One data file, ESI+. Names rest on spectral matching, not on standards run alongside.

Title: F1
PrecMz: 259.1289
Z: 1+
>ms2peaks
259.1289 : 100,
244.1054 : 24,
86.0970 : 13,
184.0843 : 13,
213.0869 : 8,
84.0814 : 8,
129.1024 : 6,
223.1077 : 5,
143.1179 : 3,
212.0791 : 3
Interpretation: Likely formula C11H18N2O5 ([M+H]+, ion C11H19N2O5+). Class: Carboxylic acids and derivatives. Confidence 0.95. It comes off at 64 s.
Assigned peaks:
259.1289 C11H19N2O5+ precursor
244.1054 C10H16N2O5+•
223.1077 C11H15N2O3+ (loss of 2 H2O)
213.0869 C9H13N2O4+ (loss of C2H6O)
212.0791 C9H12N2O4+•
184.0843 C8H12N2O3+•
143.1179 C7H15N2O+
129.1024 C6H13N2O+
86.0970 C5H12N+
84.0814 C5H10N+

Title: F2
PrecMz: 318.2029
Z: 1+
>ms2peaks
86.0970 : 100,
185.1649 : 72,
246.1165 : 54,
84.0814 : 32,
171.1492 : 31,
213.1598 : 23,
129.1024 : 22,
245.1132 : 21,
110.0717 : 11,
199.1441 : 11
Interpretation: Likely formula C14H27N3O5 ([M+H]+, ion C14H28N3O5+). Confidence 0.94. It comes off at 65 s.
Assigned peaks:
245.1132 C10H17N2O5+ (loss of C4H11N)
213.1598 C11H21N2O2+
199.1441 C10H19N2O2+
185.1649 C10H21N2O+
171.1492 C9H19N2O+
129.1024 C6H13N2O+
110.0717 C5H8N3+
86.0970 C5H12N+
84.0814 C5H10N+

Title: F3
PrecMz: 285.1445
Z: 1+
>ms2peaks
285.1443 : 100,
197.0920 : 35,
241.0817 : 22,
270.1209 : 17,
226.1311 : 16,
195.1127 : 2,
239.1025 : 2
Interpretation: Putatively Palythene (C13H20N2O5, [M+H]+): CC=CNC1=C(OC)C(=NCC(=O)O)CC(O)(CO)C1 Ambiguous: CCC=NC1=C(OC)C(=NCC(=O)O)CC(O)(CO)C1 fits too. It comes off at 67 s.
Assigned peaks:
285.1443 C13H21N2O5+ precursor
270.1209 C12H18N2O5+•
241.0817 C10H13N2O5+ (loss of C3H8)
239.1025 C11H15N2O4+ (loss of C2H6O)
226.1311 C11H18N2O3+•
197.0920 C9H13N2O3+ (loss of C4H8O2)
195.1127 C10H15N2O2+ (loss of C3H6O3)

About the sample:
Study organism: Lingulodinium
Mass spectrometer: Q Exactive
Setting: coastal pier, red tide bloom
Method: positive mode
Material: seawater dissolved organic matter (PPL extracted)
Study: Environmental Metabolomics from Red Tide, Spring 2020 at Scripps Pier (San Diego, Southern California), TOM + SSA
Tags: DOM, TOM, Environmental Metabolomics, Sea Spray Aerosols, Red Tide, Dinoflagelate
